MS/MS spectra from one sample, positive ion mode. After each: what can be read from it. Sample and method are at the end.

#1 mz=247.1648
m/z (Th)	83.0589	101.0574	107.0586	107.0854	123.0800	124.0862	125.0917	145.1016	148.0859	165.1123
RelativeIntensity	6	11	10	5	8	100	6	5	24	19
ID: Best ion formula, uncertain: C12H19N6+. It comes off at 537 s.
Peak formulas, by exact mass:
- 165.1123: C8H13N4+ (C4H6N2 lost)
- 148.0859: C8H10N3+ (C4H9N3 lost)
- 124.0862: C6H10N3+
- 107.0854: C8H11+
- 83.0589: C4H7N2+

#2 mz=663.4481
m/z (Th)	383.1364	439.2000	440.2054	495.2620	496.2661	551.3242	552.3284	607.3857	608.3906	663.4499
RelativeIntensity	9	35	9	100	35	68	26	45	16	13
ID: Ion formula C42H64O4P+; adduct and structure open. It comes off at 689 s.
Peak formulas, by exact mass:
- 663.4499: precursor
- 607.3857: C38H56O4P+ (C4H8 lost)
- 551.3242: C34H48O4P+
- 495.2620: C30H40O4P+
- 439.2000: C26H32O4P+

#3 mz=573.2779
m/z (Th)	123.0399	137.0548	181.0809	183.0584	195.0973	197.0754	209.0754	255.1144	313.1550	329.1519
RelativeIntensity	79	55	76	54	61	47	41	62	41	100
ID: Formula C34H37FN2O5 ([M+H]+), rings plus double bonds: 17. No structure assigned. It comes off at 736 s.
Peak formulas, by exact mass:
- 209.0754: C15H10F+
- 197.0754: C14H10F+
- 195.0973: C6H15N2O5+
- 183.0584: C8H8FN2O2+
- 181.0809: C5H13N2O5+
- 137.0548: C3H9N2O4+

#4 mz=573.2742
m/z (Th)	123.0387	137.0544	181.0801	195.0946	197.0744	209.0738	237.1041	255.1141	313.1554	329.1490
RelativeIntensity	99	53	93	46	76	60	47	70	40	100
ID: C34H38FN2O5+ fits the precursor and fragments; [M+H]+ of C34H37FN2O5. Structure not assigned. It comes off at 768 s.
Peak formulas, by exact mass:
- 209.0738: C10H10FN2O2+
- 197.0744: C14H10F+
- 195.0946: C10H12FN2O+
- 181.0801: C5H13N2O5+
- 137.0544: C3H9N2O4+

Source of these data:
Species: Homo sapiens
Mass spectrometer: maXis
Sample metadata: method: C18 RP-UHPLC, positive ESI, Bruker maXis Impact HD; extract: 90% ethanol, resuspended in 50% methanol; material: feces (swab extract)
Project: feeding study
Keywords: human, fecal, swab wash test
